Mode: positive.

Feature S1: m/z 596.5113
57.0707, 0.11 (C4H9+)
59.0613, 0.42
67.0547, 0.08 (C5H7+)
69.0707, 0.07 (C5H9+)
71.0862, 0.25 (C5H11+)
81.0705, 0.07 (C6H9+)
83.0860, 0.07 (C6H11+)
85.1019, 0.12 (C6H13+)
87.8742, 0.05
88.1127, 0.21
89.0604, 1.00
91.9330, 0.15
95.0863, 0.05 (C7H11+)
97.1016, 0.06 (C7H13+)
102.1283, 0.09
133.0863, 0.34
177.1125, 0.07
265.0664, 0.06
290.2679, 0.05
327.1998, 0.07
579.4825, 0.29 (C32H67O8+)
580.4918, 0.06
596.5103, 0.09 (precursor)
Result: Ion formula C32H70NO8+; adduct and structure open. Class: Organooxygen compounds. Estimated probability 0.99. It comes off at 473 s.

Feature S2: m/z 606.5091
55.0551, 0.07 (C4H7+)
57.0342, 0.08 (C3H5O+)
67.0551, 0.69 (C5H7+)
69.0708, 0.41 (C5H9+)
71.0862, 0.09 (C5H11+)
79.0551, 0.18 (C6H7+)
81.0707, 0.86 (C6H9+)
83.0863, 0.27 (C6H11+)
91.0551, 0.10 (C7H7+)
91.9326, 0.35
93.0706, 0.36 (C7H9+)
95.0863, 0.72 (C7H11+)
97.1019, 0.12 (C7H13+)
105.0704, 0.09 (C8H9+)
107.0862, 0.33 (C8H11+)
109.1017, 0.39 (C8H13+)
119.0857, 0.12 (C9H11+)
121.1014, 0.28 (C9H13+)
123.1170, 0.09 (C9H15+)
131.0865, 0.05 (C10H11+)
133.1020, 0.10 (C10H13+)
135.1170, 0.24 (C10H15+)
137.1337, 0.08 (C10H17+)
147.1169, 0.09 (C11H15+)
149.1330, 0.20 (C11H17+)
159.1181, 0.07 (C12H15+)
161.1331, 0.06 (C12H17+)
177.2234, 0.06
261.2222, 0.10 (C18H29O+)
309.2412, 0.41
311.2587, 1.00 (C19H35O3+)
335.2585, 0.58 (C21H35O3+)
337.2740, 0.62 (C21H37O3+)
571.4737, 0.79 (C37H63O4+)
572.4747, 0.22
589.4802, 0.11
Result: Ion formula C37H68NO5+; adduct and structure open. Class: Glycerolipids. Estimated probability 1.00. It comes off at 757 s.

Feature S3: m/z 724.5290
55.0551, 0.06 (C4H7+)
57.0345, 0.05 (C3H5O+)
59.0613, 0.52
67.0552, 0.35 (C5H7+)
69.0706, 0.17 (C5H9+)
79.0550, 0.30 (C6H7+)
81.0706, 0.32 (C6H9+)
83.0863, 0.06 (C6H11+)
86.0974, 0.18 (C5H12N+)
88.1129, 0.98 (C5H14N+)
91.0549, 0.29 (C7H7+)
93.0707, 0.22 (C7H9+)
95.0863, 0.29 (C7H11+)
97.0654, 0.04
97.1021, 0.04 (C7H13+)
102.1281, 0.04
105.0707, 0.25 (C8H9+)
107.0861, 0.13 (C8H11+)
109.1017, 0.05 (C8H13+)
117.0705, 0.05 (C9H9+)
119.0862, 0.21 (C9H11+)
121.1018, 0.14 (C9H13+)
129.0548, 0.11 (C6H9O3+)
131.0858, 0.10 (C10H11+)
133.1018, 0.18 (C10H13+)
135.1170, 0.06 (C10H15+)
146.9818, 0.11
203.1800, 0.11 (C15H23+)
266.2845, 0.14 (C18H36N+)
361.2744, 1.00 (C23H37O3+)
362.2780, 0.20
364.2623, 0.57
365.2649, 0.05
542.4916, 0.32
583.5060, 0.11
666.4810, 0.13
Result: C41H75NO7P+; most likely C41H74NO7P as [M+H]+. No structure assigned. Class: Glycerophospholipids. Estimated probability 0.99. It comes off at 763 s.

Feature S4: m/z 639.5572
57.0708, 0.22 (C4H9+)
67.0549, 0.17 (C5H7+)
69.0707, 0.25 (C5H9+)
71.0865, 0.29 (C5H11+)
81.0707, 0.22 (C6H9+)
83.0861, 0.23 (C6H11+)
85.1019, 0.38 (C6H13+)
91.9315, 0.06
93.0704, 0.04
95.0862, 0.31 (C7H11+)
97.1020, 0.21 (C7H13+)
109.1017, 0.14 (C8H13+)
111.1175, 0.05 (C8H15+)
113.0965, 0.17 (C7H13O+)
123.1172, 0.04 (C9H15+)
137.1326, 0.04
341.3061, 0.76 (C21H41O3+)
342.3082, 0.06
355.2846, 0.44 (C21H39O4+)
621.5468, 1.00 (C39H73O5+)
622.5517, 0.26
Result: Ion formula C39H75O6+; adduct and structure open. Class: Glycerolipids. Estimated probability 0.94. It comes off at 774 s.

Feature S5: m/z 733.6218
60.0817, 0.04
86.0972, 0.18 (C5H12N+)
125.0003, 0.11
184.0738, 1.00 (C5H15NO4P+)
185.0773, 0.04
733.6235, 0.04 (precursor)
Result: Lipid: SM 36:0;O2 (C41H85N2O6P, [M+H]+). Only the total of carbons and double bonds is known. It comes off at 790 s.

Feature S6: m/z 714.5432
55.0550, 0.04
59.0612, 0.04
67.0551, 0.27 (C5H7+)
69.0706, 0.20 (C5H9+)
71.0863, 0.04
73.0292, 0.05 (C3H5O2+)
79.0551, 0.04
81.0707, 0.27 (C6H9+)
83.0863, 0.11 (C6H11+)
91.9301, 0.05
93.0706, 0.06 (C7H9+)
95.0863, 0.25 (C7H11+)
97.0654, 0.05 (C6H9O+)
97.1017, 0.06 (C7H13+)
105.0705, 0.03
107.0861, 0.06 (C8H11+)
109.1017, 0.13 (C8H13+)
121.1023, 0.03
123.1175, 0.04
184.0732, 0.13 (C5H15NO4P+)
280.3005, 0.07 (C19H38N+)
284.2436, 0.03
293.2864, 0.04
337.2743, 1.00 (C21H37O3+)
338.2775, 0.21
377.0022, 0.03
378.2770, 0.35 (C19H41NO4P+)
573.5240, 0.05 (C38H69O3+)
714.5338, 0.04
Result: Ion formula C40H77NO7P+; adduct and structure open. Class: Glycerophospholipids. Estimated probability 0.98. It comes off at 790 s.

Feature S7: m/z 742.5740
60.0817, 0.04
81.0708, 0.04
86.0972, 0.16 (C5H12N+)
95.0863, 0.03
125.0003, 0.09
184.0738, 1.00
603.5361, 0.12
604.5398, 0.04
Result: Ion formula C40H82NNaO7P+; adduct and structure open. Class: Glycerophospholipids. This ion alone may not settle the call. Estimated probability 0.97. It comes off at 796 s.

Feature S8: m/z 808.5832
57.0708, 0.06
59.0613, 0.08
67.0551, 0.13
69.0708, 0.05
71.0739, 0.07
71.0864, 0.07 (C5H11+)
79.0550, 0.03
81.0707, 0.13 (C6H9+)
83.0863, 0.03 (C6H11+)
85.1019, 0.05
86.0972, 0.57 (C5H12N+)
95.0863, 0.16 (C7H11+)
97.1018, 0.04 (C7H13+)
109.1018, 0.07 (C8H13+)
125.0001, 0.06
146.9821, 1.00 (C2H5NaO4P+)
184.0739, 0.66
603.5336, 0.09
625.5179, 0.15
626.5210, 0.05
749.5098, 0.15 (C41H75NaO8P+)
750.5162, 0.04
808.5836, 0.58 (precursor)
Result: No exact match. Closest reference: PC 34:1 ([M+Na]+ 782.5670), shifted by +26.0157 (+C2H2). (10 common, 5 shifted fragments) Formula C44H84NO8P, [M+Na]+. Treat the relationship as a lead only. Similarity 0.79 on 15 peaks. It comes off at 797 s.

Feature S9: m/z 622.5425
55.0550, 0.14 (C4H7+)
57.0341, 0.11 (C3H5O+)
57.0707, 0.04 (C4H9+)
58.0660, 0.05 (C3H8N+)
59.0613, 0.20
67.0551, 0.34 (C5H7+)
69.0707, 0.44 (C5H9+)
71.0862, 0.05 (C5H11+)
79.0549, 0.12 (C6H7+)
81.0707, 0.54 (C6H9+)
83.0864, 0.30 (C6H11+)
88.1129, 0.05 (C5H14N+)
91.9316, 0.19
93.0704, 0.15 (C7H9+)
95.0863, 0.53 (C7H11+)
97.0654, 0.05 (C6H9O+)
97.1021, 0.21 (C7H13+)
107.0860, 0.11 (C8H11+)
109.1018, 0.29 (C8H13+)
111.1171, 0.05 (C8H15+)
121.1015, 0.23 (C9H13+)
123.1171, 0.11 (C9H15+)
135.1171, 0.15 (C10H15+)
147.1177, 0.05 (C11H15+)
149.1328, 0.10 (C11H17+)
251.2383, 0.05 (C17H31O+)
263.2386, 0.04 (C18H31O+)
310.3111, 0.09 (C20H40NO+)
325.2745, 1.00 (C20H37O3+)
327.2886, 0.05 (C20H39O3+)
337.2743, 0.72 (C21H37O3+)
338.2777, 0.12
339.2920, 0.05 (C21H39O3+)
587.5048, 0.82 (C38H67O4+)
588.5096, 0.20
605.5132, 0.13 (C38H69O5+)
Result: diacylglycerol; DG 17:1_18:2; C38H68O5; [M+NH4]+. Double-bond positions are not determined. It comes off at 799 s.

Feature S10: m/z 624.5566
55.0551, 0.15 (C4H7+)
57.0343, 0.10 (C3H5O+)
57.0708, 0.18 (C4H9+)
59.0613, 0.70
67.0551, 0.41 (C5H7+)
69.0708, 0.48 (C5H9+)
71.0863, 0.16 (C5H11+)
79.0550, 0.11 (C6H7+)
81.0706, 0.61 (C6H9+)
83.0863, 0.34 (C6H11+)
85.1017, 0.14 (C6H13+)
88.1128, 0.23
91.9310, 0.20
93.0705, 0.15 (C7H9+)
95.0862, 0.67 (C7H11+)
97.1019, 0.27 (C7H13+)
107.0859, 0.13 (C8H11+)
109.1017, 0.33 (C8H13+)
111.1173, 0.08 (C8H15+)
121.1017, 0.21 (C9H13+)
123.1173, 0.13 (C9H15+)
135.1171, 0.11 (C10H15+)
167.0555, 0.12
171.0142, 0.09
225.0431, 0.17
239.0958, 0.21
299.0625, 0.09
303.1802, 0.08
325.2744, 0.49 (C20H37O3+)
327.2902, 0.83 (C20H39O3+)
328.2923, 0.14
337.2743, 0.78 (C21H37O3+)
338.2769, 0.10
339.2902, 0.53 (C21H39O3+)
589.5203, 1.00 (C38H69O4+)
590.5248, 0.28
Result: Ion formula C38H74NO5+; adduct and structure open. Class: Glycerolipids. Estimated probability 1.00. It comes off at 824 s.

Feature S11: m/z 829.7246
67.0551, 0.75 (C5H7+)
69.0707, 0.52 (C5H9+)
71.0864, 0.55 (C5H11+)
79.0549, 0.13 (C6H7+)
81.0706, 0.83 (C6H9+)
83.0864, 0.48 (C6H11+)
85.1018, 0.26 (C6H13+)
91.9322, 0.08
93.0707, 0.28 (C7H9+)
95.0863, 1.00 (C7H11+)
96.0890, 0.07
97.1017, 0.31 (C7H13+)
107.0864, 0.09 (C8H11+)
109.1019, 0.40 (C8H13+)
111.1171, 0.12 (C8H15+)
119.0861, 0.11 (C9H11+)
121.1015, 0.20 (C9H13+)
123.1175, 0.10 (C9H15+)
133.1014, 0.06 (C10H13+)
135.1168, 0.12 (C10H15+)
137.1324, 0.07 (C10H17+)
145.1017, 0.07 (C11H13+)
149.1328, 0.09 (C11H17+)
159.1166, 0.08 (C12H15+)
184.0740, 0.54
279.2317, 0.23 (C18H31O2+)
365.6591, 0.07
367.3332, 0.06
499.4551, 0.09 (C34H59O2+)
549.4911, 0.10 (C35H65O4+)
573.4868, 0.39 (C37H65O4+)
574.4884, 0.10
575.5059, 0.09 (C37H67O4+)
601.5193, 0.28 (C39H69O4+)
658.1038, 0.07
829.7339, 0.63 (precursor)
Result: Best formula C53H96O6 as [M+H]+; not identified further. It comes off at 971 s.

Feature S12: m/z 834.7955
67.0550, 0.14 (C5H7+)
69.0708, 0.27 (C5H9+)
71.0864, 0.90 (C5H11+)
81.0706, 0.21 (C6H9+)
83.0864, 0.24 (C6H11+)
85.1020, 0.73 (C6H13+)
93.0704, 0.04 (C7H9+)
95.0863, 0.23 (C7H11+)
97.1018, 0.15 (C7H13+)
99.1175, 0.03
109.1016, 0.11 (C8H13+)
111.1174, 0.05 (C8H15+)
123.1171, 0.03
184.0738, 0.12
535.5124, 0.22 (C35H67O3+)
537.5259, 0.82 (C35H69O3+)
537.6055, 0.04
538.5273, 0.25
561.5258, 1.00 (C37H69O3+)
561.6615, 0.04
562.5309, 0.21
563.5431, 0.11 (C37H71O3+)
564.5392, 0.03
575.5048, 0.22
Result: Ion formula C53H104NO5+; adduct and structure open. Class: Glycerolipids. Estimated probability 0.99. It comes off at 1019 s.

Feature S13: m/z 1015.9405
76.0139, 0.05
81.0708, 0.09 (C6H9+)
83.0860, 0.05 (C6H11+)
84.9120, 0.05
88.1128, 1.00 (C5H14N+)
90.9769, 0.06
91.9324, 0.21
95.0766, 0.04
95.0860, 0.06 (C7H11+)
102.1283, 0.11 (C6H16N+)
109.1015, 0.06 (C8H13+)
158.9643, 0.06
166.9150, 0.05
178.9013, 0.05
311.0306, 0.05
359.3357, 0.06 (C25H43O+)
600.1833, 0.06
715.6649, 0.07
818.1871, 0.06
835.8408, 0.07 (C57H107N2O+)
Result: Ion formula C64H123N2O6+; adduct and structure open. This ion alone may not settle the call. Estimated probability 0.95. It comes off at 1068 s.

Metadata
Sample origin: Homo sapiens
Acquired on: Q-Exactive
Preparation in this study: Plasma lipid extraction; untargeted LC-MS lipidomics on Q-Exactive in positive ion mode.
Method: positive mode LC-MS, Q-Exactive
Material: plasma
Clinical group: normal control
Dataset: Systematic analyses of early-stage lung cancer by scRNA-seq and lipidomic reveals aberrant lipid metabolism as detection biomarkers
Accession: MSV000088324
